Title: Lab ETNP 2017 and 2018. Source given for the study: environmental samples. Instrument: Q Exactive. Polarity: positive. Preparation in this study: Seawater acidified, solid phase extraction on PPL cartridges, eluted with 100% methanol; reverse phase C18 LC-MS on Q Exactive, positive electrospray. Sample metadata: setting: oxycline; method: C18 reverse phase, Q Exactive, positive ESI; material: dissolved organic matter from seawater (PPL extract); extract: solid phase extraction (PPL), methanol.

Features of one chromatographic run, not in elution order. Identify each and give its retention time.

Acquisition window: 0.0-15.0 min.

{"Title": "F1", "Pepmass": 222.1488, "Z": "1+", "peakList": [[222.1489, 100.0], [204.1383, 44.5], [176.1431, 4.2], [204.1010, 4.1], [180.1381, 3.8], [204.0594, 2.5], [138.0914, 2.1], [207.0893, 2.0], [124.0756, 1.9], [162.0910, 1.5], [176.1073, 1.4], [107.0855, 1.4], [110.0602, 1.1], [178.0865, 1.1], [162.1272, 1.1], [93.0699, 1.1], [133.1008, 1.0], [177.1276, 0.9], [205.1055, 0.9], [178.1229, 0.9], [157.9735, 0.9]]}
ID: Ion formula C13H20NO2+; adduct and structure open. Estimated probability 1.00. Retention time: 5.36 min.
Fragment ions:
  124.0756 C7H10NO+ loss of C6H10O
  138.0914 C8H12NO+ loss of C5H8O
  176.1431 C12H18N+ loss of CH2O2
  180.1381 C11H18NO+ loss of C2H2O
  204.1383 C13H18NO+ loss of H2O
  222.1489 C13H20NO2+ precursor

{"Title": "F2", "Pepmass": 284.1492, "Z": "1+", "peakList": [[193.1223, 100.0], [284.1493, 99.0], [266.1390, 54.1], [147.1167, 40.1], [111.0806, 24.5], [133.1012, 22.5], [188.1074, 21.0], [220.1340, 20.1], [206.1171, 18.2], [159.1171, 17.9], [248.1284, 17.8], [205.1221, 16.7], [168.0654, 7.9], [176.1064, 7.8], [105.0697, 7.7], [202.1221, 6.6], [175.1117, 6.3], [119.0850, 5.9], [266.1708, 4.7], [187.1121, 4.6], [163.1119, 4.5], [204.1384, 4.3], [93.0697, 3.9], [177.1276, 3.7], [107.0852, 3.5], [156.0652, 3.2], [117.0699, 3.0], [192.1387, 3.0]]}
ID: Ion formula C14H22NO5+; adduct and structure open. Estimated probability 0.99. Retention time: 4.38 min.
Fragment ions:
  105.0697 C8H9+
  111.0806 C7H11O+
  119.0850 C9H11+
  133.1012 C10H13+
  147.1167 C11H15+
  159.1171 C12H15+
  163.1119 C11H15O+
  168.0654 C8H10NO3+
  175.1117 C12H15O+
  176.1064 C11H14NO+
  187.1121 C13H15O+ loss of CH7NO4
  188.1074 C12H14NO+ loss of C2H8O4
  193.1223 C12H17O2+ loss of C2H5NO3
  202.1221 C13H16NO+ loss of CH6O4
  204.1384 C13H18NO+ loss of CH4O4
  205.1221 C13H17O2+ loss of CH5NO3
  206.1171 C12H16NO2+ loss of C2H6O3
  220.1340 C13H18NO2+ loss of CH2O2 + H2O
  248.1284 C14H18NO3+ loss of 2 H2O
  266.1390 C14H20NO4+ loss of H2O
  284.1493 C14H22NO5+ precursor

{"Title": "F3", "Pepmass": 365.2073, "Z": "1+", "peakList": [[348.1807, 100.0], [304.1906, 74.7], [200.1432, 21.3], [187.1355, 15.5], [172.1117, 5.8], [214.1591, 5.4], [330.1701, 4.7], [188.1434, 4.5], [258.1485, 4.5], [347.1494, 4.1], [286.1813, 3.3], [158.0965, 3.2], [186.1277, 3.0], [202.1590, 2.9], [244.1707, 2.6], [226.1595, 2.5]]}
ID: Ion formula C19H29N2O5+; adduct and structure open. Estimated probability 0.98. Retention time: 4.84 min.
Fragment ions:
  172.1117 C12H14N+
  187.1355 C13H17N+•
  188.1434 C13H18N+
  200.1432 C14H18N+
  214.1591 C15H20N+
  258.1485 C16H20NO2+
  304.1906 C18H26NO3+ loss of CH3NO2
  330.1701 C19H24NO4+ loss of H2O + NH3
  348.1807 C19H26NO5+ loss of NH3

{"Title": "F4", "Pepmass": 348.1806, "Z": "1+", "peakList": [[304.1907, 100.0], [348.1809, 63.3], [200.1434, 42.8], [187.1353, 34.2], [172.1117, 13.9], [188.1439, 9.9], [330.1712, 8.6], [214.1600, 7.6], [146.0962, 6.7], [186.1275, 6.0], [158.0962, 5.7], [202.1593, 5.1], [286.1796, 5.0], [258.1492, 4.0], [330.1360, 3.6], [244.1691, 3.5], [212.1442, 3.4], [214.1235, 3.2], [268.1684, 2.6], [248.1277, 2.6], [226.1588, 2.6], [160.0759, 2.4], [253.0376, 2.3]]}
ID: Tentative composition C19H26NO5+. Estimated probability 0.71. Retention time: 4.84 min.
Fragment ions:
  146.0962 C10H12N+
  158.0962 C11H12N+
  172.1117 C12H14N+
  186.1275 C13H16N+
  187.1353 C13H17N+•
  188.1439 C13H18N+
  200.1434 C14H18N+
  202.1593 C14H20N+
  214.1600 C15H20N+
  258.1492 C16H20NO2+ loss of C3H6O3
  286.1796 C18H24NO2+ loss of CH2O3
  304.1907 C18H26NO3+ loss of CO2
  330.1712 C19H24NO4+ loss of H2O
  348.1809 C19H26NO5+ precursor

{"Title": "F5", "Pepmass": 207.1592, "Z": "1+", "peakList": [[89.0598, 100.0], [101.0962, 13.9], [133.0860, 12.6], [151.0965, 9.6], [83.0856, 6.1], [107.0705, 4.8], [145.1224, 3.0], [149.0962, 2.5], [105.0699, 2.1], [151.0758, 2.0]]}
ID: Triethylene glycol monobutyl ether, CCCCOCCOCCOCCO; C10H22O4, [M+H]+. No standard was run. Estimated probability 0.97. Retention time: 5.31 min.
Chance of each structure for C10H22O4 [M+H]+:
  Triethylene glycol monobutyl ether, CCCCOCCOCCOCCO (97%)
  none of these (3%)
Fragment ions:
  83.0856 C6H11+
  89.0598 C4H9O2+ from *CCOCCO
  101.0962 C6H13O+ from *CCOCCCC
  107.0705 C4H11O3+ from *OCCOCCO
  133.0860 C6H13O3+ from *CCOCCOCCO
  151.0965 C6H15O4+ from *OCCOCCOCCO

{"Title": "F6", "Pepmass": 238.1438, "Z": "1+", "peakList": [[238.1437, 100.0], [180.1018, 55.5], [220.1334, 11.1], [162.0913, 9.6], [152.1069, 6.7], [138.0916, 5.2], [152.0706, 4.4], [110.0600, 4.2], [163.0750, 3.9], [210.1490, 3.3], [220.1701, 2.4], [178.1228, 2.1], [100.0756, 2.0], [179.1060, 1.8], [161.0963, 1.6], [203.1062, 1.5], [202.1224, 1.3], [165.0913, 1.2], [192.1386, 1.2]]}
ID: Ion formula C13H20NO3+; adduct and structure open. Estimated probability 1.00. Retention time: 4.11 min.
Fragment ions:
  110.0600 C6H8NO+
  138.0916 C8H12NO+
  152.0706 C8H10NO2+ loss of C5H10O
  152.1069 C9H14NO+ loss of C4H6O2
  162.0913 C10H12NO+ loss of C3H8O2
  163.0750 C10H11O2+ loss of C3H9NO
  180.1018 C10H14NO2+ loss of C3H6O
  210.1490 C12H20NO2+ loss of CO
  220.1334 C13H18NO2+ loss of H2O
  238.1437 C13H20NO3+ precursor

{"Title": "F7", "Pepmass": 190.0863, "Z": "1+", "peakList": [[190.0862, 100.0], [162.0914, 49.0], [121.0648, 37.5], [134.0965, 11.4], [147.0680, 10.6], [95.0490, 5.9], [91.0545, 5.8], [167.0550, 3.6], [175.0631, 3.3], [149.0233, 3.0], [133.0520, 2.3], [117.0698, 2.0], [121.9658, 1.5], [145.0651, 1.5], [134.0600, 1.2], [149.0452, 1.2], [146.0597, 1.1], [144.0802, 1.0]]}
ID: Ion formula C11H12NO2+; adduct and structure open. Estimated probability 1.00. Retention time: 5.19 min.
Fragment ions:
  91.0545 C7H7+ loss of C4H5NO2
  95.0490 C6H7O+ loss of C5H5NO
  117.0698 C9H9+ loss of C2H3NO2
  121.0648 C8H9O+ loss of C3H3NO
  134.0965 C9H12N+ loss of C2O2
  147.0680 C9H9NO+•
  162.0914 C10H12NO+ loss of CO
  190.0862 C11H12NO2+ precursor

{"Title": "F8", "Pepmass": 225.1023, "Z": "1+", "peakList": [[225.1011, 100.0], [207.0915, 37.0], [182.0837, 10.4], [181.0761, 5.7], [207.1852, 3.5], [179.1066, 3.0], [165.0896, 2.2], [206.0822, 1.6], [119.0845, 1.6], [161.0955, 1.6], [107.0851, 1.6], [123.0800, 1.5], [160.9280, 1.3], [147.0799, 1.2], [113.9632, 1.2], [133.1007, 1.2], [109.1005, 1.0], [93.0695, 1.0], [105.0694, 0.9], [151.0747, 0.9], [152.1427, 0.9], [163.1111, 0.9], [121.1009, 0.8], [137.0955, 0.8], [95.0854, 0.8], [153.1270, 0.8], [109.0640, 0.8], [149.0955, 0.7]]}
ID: Ion formula C14H13N2O+; adduct and structure open. Estimated probability 1.00. Retention time: 4.19 min.
Fragment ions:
  181.0761 C12H9N2+ loss of C2H4O
  182.0837 C12H10N2+•
  207.0915 C14H11N2+ loss of H2O
  225.1011 C14H13N2O+ precursor

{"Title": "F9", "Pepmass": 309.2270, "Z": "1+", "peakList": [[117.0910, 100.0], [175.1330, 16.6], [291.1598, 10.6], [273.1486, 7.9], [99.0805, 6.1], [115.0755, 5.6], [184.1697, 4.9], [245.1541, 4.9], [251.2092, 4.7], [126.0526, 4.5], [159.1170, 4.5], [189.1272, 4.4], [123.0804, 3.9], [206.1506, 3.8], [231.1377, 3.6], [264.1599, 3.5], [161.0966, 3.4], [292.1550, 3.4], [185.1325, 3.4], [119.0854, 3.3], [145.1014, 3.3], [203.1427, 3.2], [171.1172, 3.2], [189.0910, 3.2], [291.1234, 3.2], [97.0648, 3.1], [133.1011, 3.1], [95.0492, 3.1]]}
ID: Likely formula C15H32O6 ([M+H]+, ion C15H33O6+). Estimated probability 0.95. Retention time: 5.49 min.
Fragment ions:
  99.0805 C6H11O+
  115.0755 C6H11O2+
  117.0910 C6H13O2+
  159.1170 C12H15+
  175.1330 C9H19O3+

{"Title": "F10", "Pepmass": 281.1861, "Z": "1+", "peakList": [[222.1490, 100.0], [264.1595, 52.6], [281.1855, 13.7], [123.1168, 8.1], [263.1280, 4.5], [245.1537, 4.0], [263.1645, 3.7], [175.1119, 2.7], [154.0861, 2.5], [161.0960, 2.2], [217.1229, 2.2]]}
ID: Ion formula C15H25N2O3+; adduct and structure open. Estimated probability 0.99. Retention time: 5.47 min.
Fragment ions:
  123.1168 C9H15+
  222.1490 C13H20NO2+ loss of C2H5NO
  264.1595 C15H22NO3+ loss of NH3
  281.1855 C15H25N2O3+ precursor

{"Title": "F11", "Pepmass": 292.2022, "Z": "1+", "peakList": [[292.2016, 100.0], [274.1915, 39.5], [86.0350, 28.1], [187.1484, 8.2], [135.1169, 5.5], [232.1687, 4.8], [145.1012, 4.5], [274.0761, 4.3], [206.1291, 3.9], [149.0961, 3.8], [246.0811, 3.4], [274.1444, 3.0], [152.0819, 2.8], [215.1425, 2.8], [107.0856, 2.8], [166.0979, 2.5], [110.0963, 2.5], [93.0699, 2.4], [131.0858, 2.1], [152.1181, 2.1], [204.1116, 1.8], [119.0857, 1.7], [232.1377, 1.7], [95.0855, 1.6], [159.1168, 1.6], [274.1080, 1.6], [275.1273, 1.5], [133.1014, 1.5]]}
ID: Likely formula C16H25N3O2 ([M+H]+, ion C16H26N3O2+). Estimated probability 0.84. Retention time: 5.26 min.
Fragment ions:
  93.0699 C7H9+
  95.0855 C7H11+
  107.0856 C8H11+
  110.0963 C7H12N+
  119.0857 C9H11+
  131.0858 C10H11+
  135.1169 C10H15+
  145.1012 C11H13+
  149.0961 C10H13O+
  152.0819 C7H10N3O+
  152.1181 C8H14N3+
  159.1168 C12H15+
  166.0979 C8H12N3O+
  187.1484 C14H19+
  206.1291 C11H16N3O+ loss of C5H10O
  215.1425 C15H19O+ loss of CH7N3O
  232.1687 C15H22NO+ loss of CH4N2O
  274.1915 C16H24N3O+ loss of H2O
  292.2016 C16H26N3O2+ precursor

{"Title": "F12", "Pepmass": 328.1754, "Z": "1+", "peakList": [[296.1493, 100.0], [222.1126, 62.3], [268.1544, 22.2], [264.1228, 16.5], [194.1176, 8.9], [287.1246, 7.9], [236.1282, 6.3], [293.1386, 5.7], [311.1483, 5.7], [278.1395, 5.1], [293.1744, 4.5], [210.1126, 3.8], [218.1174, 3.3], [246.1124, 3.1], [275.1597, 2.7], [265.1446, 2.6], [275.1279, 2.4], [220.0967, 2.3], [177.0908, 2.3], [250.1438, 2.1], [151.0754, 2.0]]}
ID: Ion formula C16H26NO6+; adduct and structure open. Estimated probability 1.00. Retention time: 5.51 min.
Fragment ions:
  194.1176 C11H16NO2+
  222.1126 C12H16NO3+
  236.1282 C13H18NO3+ loss of C3H8O3
  264.1228 C14H18NO4+ loss of C2H8O2
  268.1544 C14H22NO4+ loss of C2H4O2
  278.1395 C15H20NO4+ loss of CH6O2
  293.1386 C16H21O5+ loss of H2O + NH3
  296.1493 C15H22NO5+ loss of CH4O
  311.1483 C16H23O6+ loss of NH3

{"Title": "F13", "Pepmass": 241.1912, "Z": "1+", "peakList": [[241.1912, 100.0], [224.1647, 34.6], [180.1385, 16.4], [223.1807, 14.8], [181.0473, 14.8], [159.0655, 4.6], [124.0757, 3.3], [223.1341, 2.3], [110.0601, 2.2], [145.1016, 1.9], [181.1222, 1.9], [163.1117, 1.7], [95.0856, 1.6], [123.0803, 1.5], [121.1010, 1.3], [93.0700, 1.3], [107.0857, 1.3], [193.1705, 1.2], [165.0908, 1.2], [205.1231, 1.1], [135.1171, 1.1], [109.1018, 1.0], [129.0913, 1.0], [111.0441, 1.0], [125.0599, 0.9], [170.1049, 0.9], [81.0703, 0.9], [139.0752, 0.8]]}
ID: Ion formula C13H25N2O2+; adduct and structure open. Estimated probability 0.98. Retention time: 5.06 min.
Fragment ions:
  95.0856 C7H11+
  110.0601 C6H8NO+
  123.0803 C8H11O+
  124.0757 C7H10NO+
  145.1016 C11H13+ loss of C2H12N2O2
  163.1117 C11H15O+ loss of C2H10N2O
  180.1385 C11H18NO+ loss of C2H7NO
  181.1222 C11H17O2+ loss of C2H8N2
  223.1807 C13H23N2O+ loss of H2O
  224.1647 C13H22NO2+ loss of NH3
  241.1912 C13H25N2O2+ precursor

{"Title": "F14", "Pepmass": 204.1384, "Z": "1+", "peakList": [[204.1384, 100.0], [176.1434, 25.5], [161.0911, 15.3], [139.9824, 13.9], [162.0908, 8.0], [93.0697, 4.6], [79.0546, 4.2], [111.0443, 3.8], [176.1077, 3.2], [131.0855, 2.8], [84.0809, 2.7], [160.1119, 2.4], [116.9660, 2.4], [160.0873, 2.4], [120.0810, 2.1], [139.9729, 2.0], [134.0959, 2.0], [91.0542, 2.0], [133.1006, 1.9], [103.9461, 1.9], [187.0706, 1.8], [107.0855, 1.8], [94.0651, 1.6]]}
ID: Ion formula C13H18NO+; adduct and structure open. Estimated probability 0.95. Retention time: 5.29 min.
Fragment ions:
  79.0546 C6H7+
  84.0809 C5H10N+
  91.0542 C7H7+
  93.0697 C7H9+
  94.0651 C6H8N+
  107.0855 C8H11+ loss of C5H7NO
  120.0810 C8H10N+ loss of C5H8O
  131.0855 C10H11+ loss of C3H7NO
  133.1006 C10H13+ loss of C3H5NO
  134.0959 C9H12N+ loss of C4H6O
  160.1119 C11H14N+ loss of C2H4O
  162.0908 C10H12NO+ loss of C3H6
  176.1077 C11H14NO+ loss of C2H4
  176.1434 C12H18N+ loss of CO
  204.1384 C13H18NO+ precursor

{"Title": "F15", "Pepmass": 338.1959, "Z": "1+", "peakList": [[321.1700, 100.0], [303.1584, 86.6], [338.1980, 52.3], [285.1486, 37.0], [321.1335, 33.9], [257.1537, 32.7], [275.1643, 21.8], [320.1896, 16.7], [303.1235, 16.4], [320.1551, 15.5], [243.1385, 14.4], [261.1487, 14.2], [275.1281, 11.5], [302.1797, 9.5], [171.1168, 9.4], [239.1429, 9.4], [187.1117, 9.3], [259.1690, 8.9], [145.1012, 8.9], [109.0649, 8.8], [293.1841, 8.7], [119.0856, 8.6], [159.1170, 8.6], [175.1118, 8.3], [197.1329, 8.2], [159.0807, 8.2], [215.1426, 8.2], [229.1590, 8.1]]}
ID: Likely formula C18H24O5 ([M+NH4]+, ion C18H28NO5+). Estimated probability 0.97. Retention time: 5.64 min.
Fragment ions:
  109.0649 C7H9O+
  119.0856 C9H11+
  145.1012 C11H13+
  159.0807 C11H11O+
  159.1170 C12H15+
  171.1168 C13H15+
  175.1118 C12H15O+
  187.1117 C13H15O+
  197.1329 C15H17+
  215.1426 C15H19O+
  229.1590 C16H21O+
  239.1429 C17H19O+ loss of CH9NO4
  243.1385 C16H19O2+ loss of C2H9NO3
  257.1537 C17H21O2+ loss of CH7NO3
  259.1690 C17H23O2+ loss of CH5NO3
  261.1487 C16H21O3+ loss of C2H7NO2
  275.1281 C16H19O4+ loss of C2H9NO
  275.1643 C17H23O3+ loss of CH5NO2
  285.1486 C18H21O3+ loss of 2 H2O + NH3
  303.1584 C18H23O4+ loss of H2O + NH3
  321.1700 C18H25O5+ loss of NH3
  338.1980 C18H28NO5+ precursor

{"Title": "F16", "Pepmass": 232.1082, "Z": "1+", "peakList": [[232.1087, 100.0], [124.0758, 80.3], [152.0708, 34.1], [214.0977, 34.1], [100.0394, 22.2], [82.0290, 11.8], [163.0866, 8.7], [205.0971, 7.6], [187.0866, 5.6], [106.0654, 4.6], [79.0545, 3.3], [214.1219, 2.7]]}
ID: Likely formula C12H13N3O2 ([M+H]+, ion C12H14N3O2+). Estimated probability 0.99. Retention time: 5.30 min.
Chance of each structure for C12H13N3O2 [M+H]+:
  CCc1ccnc(C(=O)NCc2cocn2)c1 (in silico) (10%)
  none of these (90%)
Fragment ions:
  79.0545 C6H7+
  82.0290 C4H4NO+
  100.0394 C4H6NO2+
  106.0654 C7H8N+
  124.0758 C7H10NO+
  152.0708 C8H10NO2+ loss of C4H4N2
  163.0866 C9H11N2O+ loss of C3H3NO
  187.0866 C11H11N2O+ loss of CH3NO
  205.0971 C11H13N2O2+ loss of HCN
  214.0977 C12H12N3O+ loss of H2O
  232.1087 C12H14N3O2+ precursor

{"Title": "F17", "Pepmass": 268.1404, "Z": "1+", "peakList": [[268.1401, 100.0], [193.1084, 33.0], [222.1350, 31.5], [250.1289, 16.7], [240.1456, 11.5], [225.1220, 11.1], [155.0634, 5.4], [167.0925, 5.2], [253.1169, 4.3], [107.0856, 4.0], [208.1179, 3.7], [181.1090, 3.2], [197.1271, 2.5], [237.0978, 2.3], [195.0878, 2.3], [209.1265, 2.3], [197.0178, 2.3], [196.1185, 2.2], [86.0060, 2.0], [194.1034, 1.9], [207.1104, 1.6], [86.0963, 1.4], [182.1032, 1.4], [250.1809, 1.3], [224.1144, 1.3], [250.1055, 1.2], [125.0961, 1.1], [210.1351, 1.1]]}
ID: Likely formula C11H17N5O3 ([M+H]+, ion C11H18N5O3+). Estimated probability 0.80. Retention time: 4.14 min.
Fragment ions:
  86.0963 C5H12N+
  107.0856 C8H11+
  167.0925 C7H11N4O+
  181.1090 C8H13N4O+ loss of C3H5NO2
  182.1032 C7H12N5O+ loss of C4H6O2
  193.1084 C9H13N4O+ loss of C2H5NO2
  194.1034 C8H12N5O+ loss of C3H6O2
  195.0878 C8H11N4O2+ loss of C3H7NO
  196.1185 C8H14N5O+ loss of C3H4O2
  222.1350 C10H16N5O+ loss of CH2O2
  225.1220 C9H15N5O2+•
  237.0978 C10H13N4O3+ loss of CH5N
  240.1456 C10H18N5O2+ loss of CO
  250.1289 C11H16N5O2+ loss of H2O
  253.1169 C10H15N5O3+•
  268.1401 C11H18N5O3+ precursor

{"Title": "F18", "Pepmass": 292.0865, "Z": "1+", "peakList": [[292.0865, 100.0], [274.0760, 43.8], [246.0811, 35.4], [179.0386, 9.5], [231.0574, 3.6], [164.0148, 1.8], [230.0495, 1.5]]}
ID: Likely formula C12H13N5O2S ([M+H]+, ion C12H14N5O2S+). Estimated probability 0.91. Retention time: 5.15 min.
Fragment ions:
  179.0386 C7H7N4S+
  246.0811 C11H12N5S+ loss of CH2O2
  274.0760 C12H12N5OS+ loss of H2O
  292.0865 C12H14N5O2S+ precursor

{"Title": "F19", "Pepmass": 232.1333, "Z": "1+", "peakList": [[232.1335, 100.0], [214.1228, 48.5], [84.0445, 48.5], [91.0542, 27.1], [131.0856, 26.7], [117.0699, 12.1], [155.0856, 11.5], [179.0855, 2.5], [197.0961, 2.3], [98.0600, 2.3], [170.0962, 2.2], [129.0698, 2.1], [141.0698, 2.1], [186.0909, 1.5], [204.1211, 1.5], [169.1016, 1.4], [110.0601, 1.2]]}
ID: Ion formula C14H18NO2+; adduct and structure open. Estimated probability 1.00. Retention time: 5.47 min.
Fragment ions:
  84.0445 C4H6NO+
  91.0542 C7H7+
  98.0600 C5H8NO+
  117.0699 C9H9+
  129.0698 C10H9+
  131.0856 C10H11+
  141.0698 C11H9+ loss of C3H9NO2
  155.0856 C12H11+ loss of C2H7NO2
  170.0962 C12H12N+ loss of C2H6O2
  179.0855 C14H11+ loss of 2 H2O + NH3
  197.0961 C14H13O+ loss of H2O + NH3
  214.1228 C14H16NO+ loss of H2O
  232.1335 C14H18NO2+ precursor

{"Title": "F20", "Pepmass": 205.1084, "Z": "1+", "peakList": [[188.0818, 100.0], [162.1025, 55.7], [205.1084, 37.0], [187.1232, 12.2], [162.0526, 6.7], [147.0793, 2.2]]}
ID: Ion formula C10H13N4O+; adduct and structure open. Estimated probability 1.00. Retention time: 4.24 min.
Fragment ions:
  162.1025 C9H12N3+ loss of HNCO
  188.0818 C10H10N3O+ loss of NH3
  205.1084 C10H13N4O+ precursor
